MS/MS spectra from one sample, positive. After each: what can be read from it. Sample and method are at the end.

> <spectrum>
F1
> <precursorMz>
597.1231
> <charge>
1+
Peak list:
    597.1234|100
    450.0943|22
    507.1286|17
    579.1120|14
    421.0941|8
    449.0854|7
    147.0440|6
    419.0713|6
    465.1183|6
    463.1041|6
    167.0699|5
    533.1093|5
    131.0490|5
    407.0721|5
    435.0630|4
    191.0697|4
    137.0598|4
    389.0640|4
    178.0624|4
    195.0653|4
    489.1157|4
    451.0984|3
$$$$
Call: Ion C29H25O14+, likely [M+H]+ of C29H24O14; structure open. CE 27.5.
Peak assignments: m/z 131.0490 C9H7O+; m/z 137.0598 C8H9O2+; m/z 147.0440 C9H7O2+; m/z 167.0699 C9H11O3+; m/z 178.0624 C10H10O3+•; m/z 191.0697 C11H11O3+; m/z 195.0653 C10H11O4+; m/z 449.0854 C24H17O9+; m/z 450.0943 C24H18O9+•; m/z 465.1183 C25H21O9+; m/z 507.1286 C27H23O10+ (C2H2O4 lost); m/z 533.1093 C28H21O11+ (CH2O2 + H2O lost); m/z 579.1120 C29H23O13+ (H2O lost); m/z 597.1234 precursor

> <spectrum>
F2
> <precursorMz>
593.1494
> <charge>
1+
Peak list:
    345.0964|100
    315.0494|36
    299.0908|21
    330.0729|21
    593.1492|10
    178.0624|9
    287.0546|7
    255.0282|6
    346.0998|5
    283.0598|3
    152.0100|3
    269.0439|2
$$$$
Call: Ion C27H29O15+, likely [M+H]+ of C27H28O15; structure open. Likely class: Isoflavonoids. CE 27.5.
Chance of each structure for C27H28O15 [M+H]+: COc1cc(OC)c(-c2coc3cc(OC4OC(COC(=O)CC(=O)O)C(O)C(O)C4O)cc(O)c3c2=O)cc1OC (in silico), p=0.15; none of these, p=0.85
Peak assignments: m/z 287.0546 C15H11O6+; m/z 299.0908 C17H15O5+; m/z 315.0494 C16H11O7+; m/z 330.0729 C17H14O7+•; m/z 345.0964 C18H17O7+; m/z 593.1492 precursor

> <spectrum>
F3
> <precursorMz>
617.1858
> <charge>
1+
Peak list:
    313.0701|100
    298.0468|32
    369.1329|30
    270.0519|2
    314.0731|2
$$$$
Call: Ion C30H33O14+, likely [M+H]+ of C30H32O14; structure open. CE 27.5.
Peak assignments: m/z 298.0468 C16H10O6+•; m/z 313.0701 C17H13O6+; m/z 369.1329 C21H21O6+

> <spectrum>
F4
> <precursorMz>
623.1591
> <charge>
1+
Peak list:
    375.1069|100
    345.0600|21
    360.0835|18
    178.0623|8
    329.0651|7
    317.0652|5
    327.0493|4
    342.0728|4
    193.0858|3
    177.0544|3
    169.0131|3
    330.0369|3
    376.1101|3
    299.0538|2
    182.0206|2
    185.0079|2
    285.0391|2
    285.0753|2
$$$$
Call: Ion C28H31O16+, likely [M+H]+ of C28H30O16; structure open. CE 27.5.
Peak assignments: m/z 317.0652 C16H13O7+; m/z 327.0493 C17H11O7+; m/z 329.0651 C17H13O7+; m/z 345.0600 C17H13O8+; m/z 360.0835 C18H16O8+•; m/z 375.1069 C19H19O8+

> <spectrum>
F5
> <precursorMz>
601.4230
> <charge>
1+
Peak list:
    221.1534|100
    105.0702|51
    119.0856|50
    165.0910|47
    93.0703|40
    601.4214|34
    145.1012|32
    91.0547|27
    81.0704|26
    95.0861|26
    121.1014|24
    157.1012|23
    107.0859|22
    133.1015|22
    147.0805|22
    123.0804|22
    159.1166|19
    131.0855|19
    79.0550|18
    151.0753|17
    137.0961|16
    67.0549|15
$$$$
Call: The ion is C40H57O4+. Likely class: Prenol lipids. CE 27.5.
Peak assignments: m/z 67.0549 C5H7+; m/z 79.0550 C6H7+; m/z 81.0704 C6H9+; m/z 91.0547 C7H7+; m/z 93.0703 C7H9+; m/z 95.0861 C7H11+; m/z 105.0702 C8H9+; m/z 107.0859 C8H11+; m/z 119.0856 C9H11+; m/z 121.1014 C9H13+; m/z 123.0804 C8H11O+; m/z 131.0855 C10H11+; m/z 133.1015 C10H13+; m/z 137.0961 C9H13O+; m/z 145.1012 C11H13+; m/z 147.0805 C10H11O+; m/z 151.0753 C9H11O2+; m/z 157.1012 C12H13+; m/z 159.1166 C12H15+; m/z 165.0910 C10H13O2+; m/z 221.1534 C14H21O2+; m/z 601.4214 precursor

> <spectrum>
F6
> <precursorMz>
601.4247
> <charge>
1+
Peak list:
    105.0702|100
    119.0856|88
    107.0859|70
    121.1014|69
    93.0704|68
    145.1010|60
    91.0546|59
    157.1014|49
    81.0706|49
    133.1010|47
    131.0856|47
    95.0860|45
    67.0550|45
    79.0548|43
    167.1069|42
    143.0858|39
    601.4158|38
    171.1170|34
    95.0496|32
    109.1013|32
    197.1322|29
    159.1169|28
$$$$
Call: The ion is C40H57O4+. Likely class: Prenol lipids. CE 27.5.
Peak assignments: m/z 67.0550 C5H7+; m/z 79.0548 C6H7+; m/z 81.0706 C6H9+; m/z 91.0546 C7H7+; m/z 93.0704 C7H9+; m/z 95.0496 C6H7O+; m/z 95.0860 C7H11+; m/z 105.0702 C8H9+; m/z 107.0859 C8H11+; m/z 109.1013 C8H13+; m/z 119.0856 C9H11+; m/z 121.1014 C9H13+; m/z 131.0856 C10H11+; m/z 133.1010 C10H13+; m/z 143.0858 C11H11+; m/z 145.1010 C11H13+; m/z 157.1014 C12H13+; m/z 159.1169 C12H15+; m/z 167.1069 C10H15O2+; m/z 171.1170 C13H15+; m/z 197.1322 C15H17+

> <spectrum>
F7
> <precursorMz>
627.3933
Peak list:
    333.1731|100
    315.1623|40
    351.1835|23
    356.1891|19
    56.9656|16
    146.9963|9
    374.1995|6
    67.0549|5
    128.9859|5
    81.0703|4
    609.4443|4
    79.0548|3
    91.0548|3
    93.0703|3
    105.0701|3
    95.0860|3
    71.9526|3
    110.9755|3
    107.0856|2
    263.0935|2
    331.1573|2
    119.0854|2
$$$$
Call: No annotation. CE 27.5.

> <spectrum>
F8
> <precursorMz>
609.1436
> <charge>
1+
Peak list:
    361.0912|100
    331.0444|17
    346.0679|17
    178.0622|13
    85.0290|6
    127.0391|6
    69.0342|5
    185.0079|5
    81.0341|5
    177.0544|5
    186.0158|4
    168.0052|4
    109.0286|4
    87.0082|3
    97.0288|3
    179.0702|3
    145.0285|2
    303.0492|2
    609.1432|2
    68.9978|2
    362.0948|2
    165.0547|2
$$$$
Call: Ion C27H29O16+, likely [M+H]+ of C27H28O16; structure open. Likely class: Flavonoids. CE 27.5.
Peak assignments: m/z 69.0342 C4H5O+; m/z 81.0341 C5H5O+; m/z 85.0290 C4H5O2+; m/z 109.0286 C6H5O2+; m/z 127.0391 C6H7O3+; m/z 177.0544 C10H9O3+; m/z 178.0622 C10H10O3+•; m/z 185.0079 C7H5O6+; m/z 331.0444 C16H11O8+; m/z 346.0679 C17H14O8+•; m/z 361.0912 C18H17O8+; m/z 609.1432 precursor

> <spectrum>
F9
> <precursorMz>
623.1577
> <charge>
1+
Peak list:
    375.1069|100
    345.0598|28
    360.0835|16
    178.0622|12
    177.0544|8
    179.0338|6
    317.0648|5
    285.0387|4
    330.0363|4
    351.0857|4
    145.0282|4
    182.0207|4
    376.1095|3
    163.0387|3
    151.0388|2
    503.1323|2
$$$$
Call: Ion C28H31O16+, likely [M+H]+ of C28H30O16; structure open. CE 27.5.
Peak assignments: m/z 177.0544 C10H9O3+; m/z 178.0622 C10H10O3+•; m/z 179.0338 C9H7O4+; m/z 285.0387 C15H9O6+; m/z 317.0648 C16H13O7+; m/z 345.0598 C17H13O8+; m/z 360.0835 C18H16O8+•; m/z 375.1069 C19H19O8+

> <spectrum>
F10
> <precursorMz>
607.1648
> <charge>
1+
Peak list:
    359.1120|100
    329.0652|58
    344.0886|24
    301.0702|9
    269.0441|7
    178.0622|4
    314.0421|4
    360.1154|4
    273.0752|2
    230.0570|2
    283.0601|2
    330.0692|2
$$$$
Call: Ion C28H31O15+, likely [M+H]+ of C28H30O15; structure open. CE 27.5.
Chance of each structure for C28H30O15 [M+H]+: COc1cc(OC)c(-c2coc3cc(OC4OC(COC(=O)CC(=O)O)C(O)C(O)C4O)c(OC)cc3c2=O)cc1OC (in silico), p=0.09; COc1cc(OC)c(-c2coc3cc(OC4OC(COC(=O)CC(=O)O)C(O)C(O)C4O)cc(OC)c3c2=O)cc1OC (in silico), p=0.03; none of these, p=0.88
Peak assignments: m/z 269.0441 C15H9O5+; m/z 301.0702 C16H13O6+; m/z 329.0652 C17H13O7+; m/z 344.0886 C18H16O7+•; m/z 359.1120 C19H19O7+

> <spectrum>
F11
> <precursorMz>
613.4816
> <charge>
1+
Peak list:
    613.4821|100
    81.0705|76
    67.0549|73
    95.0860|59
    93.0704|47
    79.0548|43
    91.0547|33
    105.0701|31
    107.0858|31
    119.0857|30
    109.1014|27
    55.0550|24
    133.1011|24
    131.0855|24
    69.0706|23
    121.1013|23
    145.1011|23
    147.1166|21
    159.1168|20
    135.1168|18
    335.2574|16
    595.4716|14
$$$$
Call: Ion C39H65O5+, likely [M+H]+ of C39H64O5; structure open. Likely class: Glycerolipids. CE 27.5.
Peak assignments: m/z 55.0550 C4H7+; m/z 67.0549 C5H7+; m/z 69.0706 C5H9+; m/z 79.0548 C6H7+; m/z 81.0705 C6H9+; m/z 91.0547 C7H7+; m/z 93.0704 C7H9+; m/z 95.0860 C7H11+; m/z 105.0701 C8H9+; m/z 107.0858 C8H11+; m/z 109.1014 C8H13+; m/z 119.0857 C9H11+; m/z 121.1013 C9H13+; m/z 131.0855 C10H11+; m/z 133.1011 C10H13+; m/z 135.1168 C10H15+; m/z 145.1011 C11H13+; m/z 147.1166 C11H15+; m/z 159.1168 C12H15+; m/z 335.2574 C21H35O3+; m/z 595.4716 C39H63O4+ (H2O lost); m/z 613.4821 precursor

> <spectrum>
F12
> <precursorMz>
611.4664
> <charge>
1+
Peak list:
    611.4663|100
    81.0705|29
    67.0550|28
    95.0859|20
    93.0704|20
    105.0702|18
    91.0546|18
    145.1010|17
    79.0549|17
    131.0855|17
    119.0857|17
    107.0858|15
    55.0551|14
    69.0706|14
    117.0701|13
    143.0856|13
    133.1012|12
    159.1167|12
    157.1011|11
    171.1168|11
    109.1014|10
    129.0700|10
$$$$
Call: The ion is C39H63O5+. CE 27.5.
Peak assignments: m/z 55.0551 C4H7+; m/z 67.0550 C5H7+; m/z 69.0706 C5H9+; m/z 79.0549 C6H7+; m/z 81.0705 C6H9+; m/z 91.0546 C7H7+; m/z 93.0704 C7H9+; m/z 95.0859 C7H11+; m/z 105.0702 C8H9+; m/z 107.0858 C8H11+; m/z 109.1014 C8H13+; m/z 117.0701 C9H9+; m/z 119.0857 C9H11+; m/z 129.0700 C10H9+; m/z 131.0855 C10H11+; m/z 133.1012 C10H13+; m/z 143.0856 C11H11+; m/z 145.1010 C11H13+; m/z 157.1011 C12H13+; m/z 159.1167 C12H15+; m/z 171.1168 C13H15+; m/z 611.4663 precursor

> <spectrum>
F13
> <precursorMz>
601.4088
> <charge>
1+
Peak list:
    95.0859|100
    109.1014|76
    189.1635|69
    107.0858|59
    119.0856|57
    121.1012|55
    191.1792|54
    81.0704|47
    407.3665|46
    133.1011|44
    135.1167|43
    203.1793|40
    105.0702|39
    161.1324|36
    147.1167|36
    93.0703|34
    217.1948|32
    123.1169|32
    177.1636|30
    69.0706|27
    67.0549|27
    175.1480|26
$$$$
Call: The ion is C36H57O7+. CE 27.5.
Peak assignments: m/z 67.0549 C5H7+; m/z 69.0706 C5H9+; m/z 81.0704 C6H9+; m/z 93.0703 C7H9+; m/z 95.0859 C7H11+; m/z 105.0702 C8H9+; m/z 107.0858 C8H11+; m/z 109.1014 C8H13+; m/z 119.0856 C9H11+; m/z 121.1012 C9H13+; m/z 123.1169 C9H15+; m/z 133.1011 C10H13+; m/z 135.1167 C10H15+; m/z 147.1167 C11H15+; m/z 161.1324 C12H17+; m/z 175.1480 C13H19+; m/z 177.1636 C13H21+; m/z 189.1635 C14H21+; m/z 191.1792 C14H23+; m/z 203.1793 C15H23+; m/z 217.1948 C16H25+; m/z 407.3665 C30H47+

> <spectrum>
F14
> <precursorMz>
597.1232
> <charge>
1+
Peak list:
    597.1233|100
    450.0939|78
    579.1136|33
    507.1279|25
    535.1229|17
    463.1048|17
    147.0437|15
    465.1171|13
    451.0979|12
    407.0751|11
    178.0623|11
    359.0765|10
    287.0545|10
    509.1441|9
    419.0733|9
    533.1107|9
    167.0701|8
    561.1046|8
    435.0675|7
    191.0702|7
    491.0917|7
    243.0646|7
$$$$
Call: Ion C29H25O14+, likely [M+H]+ of C29H24O14; structure open. CE 27.5.
Peak assignments: m/z 147.0437 C9H7O2+; m/z 167.0701 C9H11O3+; m/z 178.0623 C10H10O3+•; m/z 191.0702 C11H11O3+; m/z 243.0646 C14H11O4+; m/z 287.0545 C15H11O6+; m/z 359.0765 C18H15O8+; m/z 407.0751 C22H15O8+; m/z 450.0939 C24H18O9+•; m/z 465.1171 C25H21O9+; m/z 507.1279 C27H23O10+ (C2H2O4 lost); m/z 509.1441 C27H25O10+ (C2O4 lost); m/z 535.1229 C28H23O11+ (CH2O3 lost); m/z 561.1046 C29H21O12+ (2 H2O lost); m/z 579.1136 C29H23O13+ (H2O lost); m/z 597.1233 precursor

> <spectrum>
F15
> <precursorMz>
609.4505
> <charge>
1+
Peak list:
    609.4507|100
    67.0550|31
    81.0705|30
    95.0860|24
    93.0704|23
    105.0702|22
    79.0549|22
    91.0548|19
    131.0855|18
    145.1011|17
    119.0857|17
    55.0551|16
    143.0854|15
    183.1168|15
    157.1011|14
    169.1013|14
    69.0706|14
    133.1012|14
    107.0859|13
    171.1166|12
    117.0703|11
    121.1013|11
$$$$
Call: The ion is C39H61O5+. CE 27.5.
Peak assignments: m/z 55.0551 C4H7+; m/z 67.0550 C5H7+; m/z 69.0706 C5H9+; m/z 79.0549 C6H7+; m/z 81.0705 C6H9+; m/z 91.0548 C7H7+; m/z 93.0704 C7H9+; m/z 95.0860 C7H11+; m/z 105.0702 C8H9+; m/z 107.0859 C8H11+; m/z 117.0703 C9H9+; m/z 119.0857 C9H11+; m/z 121.1013 C9H13+; m/z 131.0855 C10H11+; m/z 133.1012 C10H13+; m/z 143.0854 C11H11+; m/z 145.1011 C11H13+; m/z 157.1011 C12H13+; m/z 169.1013 C13H13+; m/z 171.1166 C13H15+; m/z 183.1168 C14H15+; m/z 609.4507 precursor

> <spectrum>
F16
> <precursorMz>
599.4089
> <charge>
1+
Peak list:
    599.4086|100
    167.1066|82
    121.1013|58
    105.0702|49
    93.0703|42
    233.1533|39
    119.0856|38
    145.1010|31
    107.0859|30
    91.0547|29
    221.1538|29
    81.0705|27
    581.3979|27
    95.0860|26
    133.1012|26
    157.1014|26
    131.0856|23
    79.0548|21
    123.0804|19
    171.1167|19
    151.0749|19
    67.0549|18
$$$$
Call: The ion is C40H55O4+. Likely class: Prenol lipids. CE 27.5.
Peak assignments: m/z 67.0549 C5H7+; m/z 79.0548 C6H7+; m/z 81.0705 C6H9+; m/z 91.0547 C7H7+; m/z 93.0703 C7H9+; m/z 95.0860 C7H11+; m/z 105.0702 C8H9+; m/z 107.0859 C8H11+; m/z 119.0856 C9H11+; m/z 121.1013 C9H13+; m/z 123.0804 C8H11O+; m/z 131.0856 C10H11+; m/z 133.1012 C10H13+; m/z 145.1010 C11H13+; m/z 151.0749 C9H11O2+; m/z 157.1014 C12H13+; m/z 167.1066 C10H15O2+; m/z 171.1167 C13H15+; m/z 221.1538 C14H21O2+; m/z 233.1533 C15H21O2+; m/z 581.3979 C40H53O3+ (H2O lost); m/z 599.4086 precursor

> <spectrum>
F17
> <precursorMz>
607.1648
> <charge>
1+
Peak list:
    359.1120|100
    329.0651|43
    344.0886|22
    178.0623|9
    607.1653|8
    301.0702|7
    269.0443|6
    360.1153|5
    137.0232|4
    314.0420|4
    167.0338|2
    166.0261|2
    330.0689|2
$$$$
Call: Ion C28H31O15+, likely [M+H]+ of C28H30O15; structure open. CE 27.5.
Chance of each structure for C28H30O15 [M+H]+: COc1cc(OC)c(-c2coc3cc(OC4OC(COC(=O)CC(=O)O)C(O)C(O)C4O)c(OC)cc3c2=O)cc1OC (in silico), p=0.09; COc1cc(OC)c(-c2coc3cc(OC4OC(COC(=O)CC(=O)O)C(O)C(O)C4O)cc(OC)c3c2=O)cc1OC (in silico), p=0.03; none of these, p=0.88
Peak assignments: m/z 269.0443 C15H9O5+; m/z 301.0702 C16H13O6+; m/z 329.0651 C17H13O7+; m/z 344.0886 C18H16O7+•; m/z 359.1120 C19H19O7+; m/z 607.1653 precursor

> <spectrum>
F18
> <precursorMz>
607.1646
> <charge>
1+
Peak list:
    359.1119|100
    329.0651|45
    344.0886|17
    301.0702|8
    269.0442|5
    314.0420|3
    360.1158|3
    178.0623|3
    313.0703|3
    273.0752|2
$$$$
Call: Ion C28H31O15+, likely [M+H]+ of C28H30O15; structure open. CE 27.5.
Chance of each structure for C28H30O15 [M+H]+: COc1cc(OC)c(-c2coc3cc(OC4OC(COC(=O)CC(=O)O)C(O)C(O)C4O)c(OC)cc3c2=O)cc1OC (in silico), p=0.09; COc1cc(OC)c(-c2coc3cc(OC4OC(COC(=O)CC(=O)O)C(O)C(O)C4O)cc(OC)c3c2=O)cc1OC (in silico), p=0.03; none of these, p=0.88
Peak assignments: m/z 269.0442 C15H9O5+; m/z 301.0702 C16H13O6+; m/z 329.0651 C17H13O7+; m/z 344.0886 C18H16O7+•; m/z 359.1119 C19H19O7+

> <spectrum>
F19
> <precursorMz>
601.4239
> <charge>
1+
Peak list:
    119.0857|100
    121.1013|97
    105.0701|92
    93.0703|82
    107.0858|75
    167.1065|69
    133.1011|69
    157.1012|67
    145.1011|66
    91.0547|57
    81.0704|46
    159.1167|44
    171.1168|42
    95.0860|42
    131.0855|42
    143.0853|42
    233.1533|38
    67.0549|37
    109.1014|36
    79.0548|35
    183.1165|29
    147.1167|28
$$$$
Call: The ion is C40H57O4+. Likely class: Prenol lipids. CE 27.5.
Peak assignments: m/z 67.0549 C5H7+; m/z 79.0548 C6H7+; m/z 81.0704 C6H9+; m/z 91.0547 C7H7+; m/z 93.0703 C7H9+; m/z 95.0860 C7H11+; m/z 105.0701 C8H9+; m/z 107.0858 C8H11+; m/z 109.1014 C8H13+; m/z 119.0857 C9H11+; m/z 121.1013 C9H13+; m/z 131.0855 C10H11+; m/z 133.1011 C10H13+; m/z 143.0853 C11H11+; m/z 145.1011 C11H13+; m/z 147.1167 C11H15+; m/z 157.1012 C12H13+; m/z 159.1167 C12H15+; m/z 167.1065 C10H15O2+; m/z 171.1168 C13H15+; m/z 183.1165 C14H15+; m/z 233.1533 C15H21O2+

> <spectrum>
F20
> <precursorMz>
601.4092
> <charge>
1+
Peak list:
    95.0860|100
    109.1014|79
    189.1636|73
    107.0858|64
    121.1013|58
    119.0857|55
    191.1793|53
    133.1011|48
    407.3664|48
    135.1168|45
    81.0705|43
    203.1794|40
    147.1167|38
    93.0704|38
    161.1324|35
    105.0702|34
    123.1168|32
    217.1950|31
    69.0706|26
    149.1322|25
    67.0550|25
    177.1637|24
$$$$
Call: The ion is C36H57O7+. CE 27.5.
Peak assignments: m/z 67.0550 C5H7+; m/z 69.0706 C5H9+; m/z 81.0705 C6H9+; m/z 93.0704 C7H9+; m/z 95.0860 C7H11+; m/z 105.0702 C8H9+; m/z 107.0858 C8H11+; m/z 109.1014 C8H13+; m/z 119.0857 C9H11+; m/z 121.1013 C9H13+; m/z 123.1168 C9H15+; m/z 133.1011 C10H13+; m/z 135.1168 C10H15+; m/z 147.1167 C11H15+; m/z 149.1322 C11H17+; m/z 161.1324 C12H17+; m/z 177.1637 C13H21+; m/z 189.1636 C14H21+; m/z 191.1793 C14H23+; m/z 203.1794 C15H23+; m/z 217.1950 C16H25+; m/z 407.3664 C30H47+

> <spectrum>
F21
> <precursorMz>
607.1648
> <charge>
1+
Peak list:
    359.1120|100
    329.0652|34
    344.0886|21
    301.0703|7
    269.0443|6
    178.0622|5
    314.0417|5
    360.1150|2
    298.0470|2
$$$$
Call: Ion C28H31O15+, likely [M+H]+ of C28H30O15; structure open. CE 27.5.
Chance of each structure for C28H30O15 [M+H]+: COc1cc(OC)c(-c2coc3cc(OC4OC(COC(=O)CC(=O)O)C(O)C(O)C4O)c(OC)cc3c2=O)cc1OC (in silico), p=0.09; COc1cc(OC)c(-c2coc3cc(OC4OC(COC(=O)CC(=O)O)C(O)C(O)C4O)cc(OC)c3c2=O)cc1OC (in silico), p=0.03; none of these, p=0.88
Peak assignments: m/z 269.0443 C15H9O5+; m/z 301.0703 C16H13O6+; m/z 329.0652 C17H13O7+; m/z 344.0886 C18H16O7+•; m/z 359.1120 C19H19O7+

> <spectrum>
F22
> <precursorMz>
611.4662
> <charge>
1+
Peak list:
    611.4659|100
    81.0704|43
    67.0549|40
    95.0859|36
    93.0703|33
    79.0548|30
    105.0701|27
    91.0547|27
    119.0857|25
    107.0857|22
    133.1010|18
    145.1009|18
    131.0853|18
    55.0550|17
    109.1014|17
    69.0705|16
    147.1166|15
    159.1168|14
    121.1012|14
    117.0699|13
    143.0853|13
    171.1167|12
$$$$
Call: The ion is C39H63O5+. CE 27.5.
Peak assignments: m/z 55.0550 C4H7+; m/z 67.0549 C5H7+; m/z 69.0705 C5H9+; m/z 79.0548 C6H7+; m/z 81.0704 C6H9+; m/z 91.0547 C7H7+; m/z 93.0703 C7H9+; m/z 95.0859 C7H11+; m/z 105.0701 C8H9+; m/z 107.0857 C8H11+; m/z 109.1014 C8H13+; m/z 117.0699 C9H9+; m/z 119.0857 C9H11+; m/z 121.1012 C9H13+; m/z 131.0853 C10H11+; m/z 133.1010 C10H13+; m/z 143.0853 C11H11+; m/z 145.1009 C11H13+; m/z 147.1166 C11H15+; m/z 159.1168 C12H15+; m/z 171.1167 C13H15+; m/z 611.4659 precursor

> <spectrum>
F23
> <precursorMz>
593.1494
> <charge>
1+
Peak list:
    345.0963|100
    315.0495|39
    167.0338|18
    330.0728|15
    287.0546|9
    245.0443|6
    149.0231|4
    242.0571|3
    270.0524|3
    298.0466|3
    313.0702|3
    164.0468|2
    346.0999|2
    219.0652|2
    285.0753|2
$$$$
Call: Ion C27H29O15+, likely [M+H]+ of C27H28O15; structure open. Likely class: Isoflavonoids. CE 27.5.
Chance of each structure for C27H28O15 [M+H]+: COc1cc(OC)c(-c2coc3cc(OC4OC(COC(=O)CC(=O)O)C(O)C(O)C4O)cc(O)c3c2=O)cc1OC (in silico), p=0.15; none of these, p=0.85
Peak assignments: m/z 149.0231 C8H5O3+; m/z 167.0338 C8H7O4+; m/z 245.0443 C13H9O5+; m/z 287.0546 C15H11O6+; m/z 315.0495 C16H11O7+; m/z 330.0728 C17H14O7+•; m/z 345.0963 C18H17O7+

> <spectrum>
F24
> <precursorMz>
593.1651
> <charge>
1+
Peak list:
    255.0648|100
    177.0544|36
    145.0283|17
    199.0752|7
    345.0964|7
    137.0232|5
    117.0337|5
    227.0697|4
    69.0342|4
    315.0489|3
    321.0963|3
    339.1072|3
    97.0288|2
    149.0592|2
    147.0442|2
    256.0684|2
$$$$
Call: Ion C31H29O12+, likely [M+H]+ of C31H28O12; structure open. Likely class: Isoflavonoids. CE 27.5.
Chance of each structure for C31H28O12 [M+H]+: COc1cc(C=CC(=O)OCC2OC(Oc3ccc4c(=O)c(-c5ccc(O)cc5)coc4c3)C(O)C(O)C2O)ccc1O (in silico), p=0.16; none of these, p=0.84
Peak assignments: m/z 117.0337 C8H5O+; m/z 137.0232 C7H5O3+; m/z 145.0283 C9H5O2+; m/z 177.0544 C10H9O3+; m/z 199.0752 C13H11O2+; m/z 255.0648 C15H11O4+; m/z 345.0964 C18H17O7+

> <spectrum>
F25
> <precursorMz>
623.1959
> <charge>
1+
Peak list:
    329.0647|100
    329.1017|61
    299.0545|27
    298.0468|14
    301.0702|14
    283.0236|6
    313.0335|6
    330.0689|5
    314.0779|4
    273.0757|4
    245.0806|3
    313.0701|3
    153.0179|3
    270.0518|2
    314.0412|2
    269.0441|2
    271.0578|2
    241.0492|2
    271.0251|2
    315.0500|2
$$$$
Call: The ion is C29H35O15+. CE 27.5.
Peak assignments: m/z 298.0468 C16H10O6+•; m/z 299.0545 C16H11O6+; m/z 301.0702 C16H13O6+; m/z 313.0335 C16H9O7+; m/z 329.0647 C17H13O7+; m/z 329.1017 C18H17O6+
